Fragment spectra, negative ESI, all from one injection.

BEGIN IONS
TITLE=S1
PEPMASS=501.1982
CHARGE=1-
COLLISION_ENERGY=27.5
181.0871 100 C10H13O3-
343.1398 29 C16H23O8-
61.9884 12
END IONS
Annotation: Composition C23H33O12-; not identified further. Estimated probability 0.93.

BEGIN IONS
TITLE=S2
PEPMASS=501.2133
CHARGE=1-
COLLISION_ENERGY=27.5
121.0296 100 C7H5O2-
247.1339 74 C15H19O3-
111.0453 37 C6H7O2-
265.1448 16 C15H21O4-
219.1393 8 C14H19O2-
113.0243 7 C5H5O3-
361.1659 4 C20H25O6-
177.0920 4 C11H13O2-
END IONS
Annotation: C27H33O9-; most likely C27H34O9 as [M-H]-. No structure assigned. Estimated probability 0.86.

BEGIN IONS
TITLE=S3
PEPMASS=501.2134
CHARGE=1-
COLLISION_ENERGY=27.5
501.2135 100 C27H33O9- (precursor)
289.0719 60 C15H13O6-
245.0819 33 C14H13O4-
205.0506 27 C11H9O4-
203.0714 25 C12H11O3-
125.0243 18 C6H5O3-
109.0295 17 C6H5O2-
123.0451 11 C7H7O2-
137.0240 10 C7H5O3-
179.0354 10 C9H7O4-
151.0402 9 C8H7O3-
161.0606 8 C10H9O2-
187.0398 8 C11H7O3-
165.0191 7 C8H5O4-
149.0242 7 C8H5O3-
188.0475 6
457.1871 5 C25H29O8- loss of C2H4O
191.0564 5 C7H11O6-
247.0608 5 C13H11O5-
97.0294 5 C5H5O2-
221.0815 5 C12H13O4-
162.0325 4
395.1863 2 C24H27O5-
END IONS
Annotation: C27H33O9-; most likely C27H34O9 as [M-H]-. No structure assigned. Estimated probability 0.94.

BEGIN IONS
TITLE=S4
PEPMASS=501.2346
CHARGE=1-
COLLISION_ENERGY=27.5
501.2355 100 C24H37O11- (precursor)
59.0139 42 C2H3O2-
137.0611 33 C8H9O2-
85.0294 23 C4H5O2-
113.0245 18 C5H5O3-
73.0295 16 C3H5O2-
231.1391 15 C15H19O2-
71.0139 13 C3H3O2-
177.0924 10 C11H13O2-
109.0658 5 C7H9O-
129.0558 5 C6H9O3-
149.0974 5 C10H13O-
399.2021 5 C20H31O8-
301.1454 5
381.1931 4 C20H29O7-
459.2249 4 C22H35O10- loss of C2H2O
149.0601 3 C9H9O2-
441.2151 3
135.0455 3 C8H7O2-
111.0453 3 C6H7O2-
298.8925 3
385.3867 3
97.0655 3 C6H9O-
163.0771 3 C10H11O2-
207.0444 2
378.2373 2
163.8955 2
108.9539 2
END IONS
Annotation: C24H37O11-; most likely C24H38O11 as [M-H]-. No structure assigned. Estimated probability 0.72.

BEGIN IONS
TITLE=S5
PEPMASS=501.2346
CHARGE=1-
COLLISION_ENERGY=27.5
501.2367 100 C24H37O11- (precursor)
59.0139 29 C2H3O2-
85.0295 28 C4H5O2-
153.0558 16 C8H9O3-
441.2127 16 C22H33O9- loss of C2H4O2
113.0246 15 C5H5O3-
231.1387 13 C15H19O2-
399.2042 13
137.0609 11 C8H9O2-
177.0922 11 C11H13O2-
71.0138 9 C3H3O2-
99.0454 9 C5H7O2-
73.0296 9 C3H5O2-
259.1348 8 C16H19O3-
123.0455 7 C7H7O2-
459.2248 7 C22H35O10- loss of C2H2O
149.0976 7 C10H13O-
167.0721 6 C9H11O3-
381.1941 6
101.0247 6 C4H5O3-
125.0248 5 C6H5O3-
75.0088 5 C2H3O3-
61.9883 3
133.1025 3 C10H13-
203.1447 3 C14H19O-
89.0244 3 C3H5O3-
87.0089 3 C3H3O3-
83.0504 2 C5H7O-
193.0508 2 C10H9O4-
125.0608 2 C7H9O2-
161.0974 2 C11H13O-
163.1133 2 C11H15O-
72.9932 2 C2HO3-
215.1428 2
69.0346 2 C4H5O-
181.0509 2 C9H9O4-
END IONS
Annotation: Composition C24H37O11-; not identified further. Estimated probability 0.99.

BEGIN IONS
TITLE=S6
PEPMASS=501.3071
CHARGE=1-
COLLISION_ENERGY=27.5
279.2330 100 C18H31O2-
293.2487 47 C19H33O2-
321.2440 31 C20H33O3-
59.0138 18 C2H3O2-
73.0294 8 C3H5O2-
71.0139 6 C3H3O2-
125.0242 6 C6H5O3-
113.0244 6 C5H5O3-
263.2371 5
303.2333 5 C20H31O2-
275.2376 5 C19H31O-
END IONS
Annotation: Tentative composition C26H45O9-. Estimated probability 0.83.

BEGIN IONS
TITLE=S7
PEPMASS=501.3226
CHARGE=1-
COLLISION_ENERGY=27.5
439.3222 100 C29H43O3- loss of CH2O3
501.3241 23 C30H45O6- (precursor)
205.1601 7 C14H21O-
421.3105 7 C29H41O2- loss of CH4O4
457.3335 7 C29H45O4- loss of CO2
191.1442 4 C13H19O-
END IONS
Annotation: C30H45O6-; most likely C30H46O6 as [M-H]-. No structure assigned. Estimated probability 0.97.
Structure candidates for C30H46O6 [M-H]-, most likely first: Medicagenic acid, CC1(C)CCC2(C(=O)O)CCC3(C)C(=CCC4C5(C)CC(O)C(O)C(C)(C(=O)O)C5CCC43C)C2C1, p=0.16; ilexgeninA, CC1CCC2(C(=O)O)CCC3(C)C(=CCC4C5(C)CCC(O)C(C)(C(=O)O)C5CCC43C)C2C1(C)O, p=0.10; 16-Hydroxygypsogenic acid, CC1(C)CCC2(C(=O)O)C(O)CC3(C)C(=CCC4C5(C)CCC(O)C(C)(C(=O)O)C5CCC43C)C2C1, p=0.06; Fomitellic acid a, CC(C)=CCCC(C)C1CCC2(C)C3=C(C(O)CC12C)C1(C)C(O)CC(O)C(C)(C(=O)O)C1CC3=O, p=0.06; other, p=0.62

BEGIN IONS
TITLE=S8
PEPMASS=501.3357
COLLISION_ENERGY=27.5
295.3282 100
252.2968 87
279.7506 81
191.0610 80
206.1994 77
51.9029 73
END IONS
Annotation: Unknown.

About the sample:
Organism listed for the study: Taxus wallichiana var. chinensis
MS platform: Q Exactive
Study: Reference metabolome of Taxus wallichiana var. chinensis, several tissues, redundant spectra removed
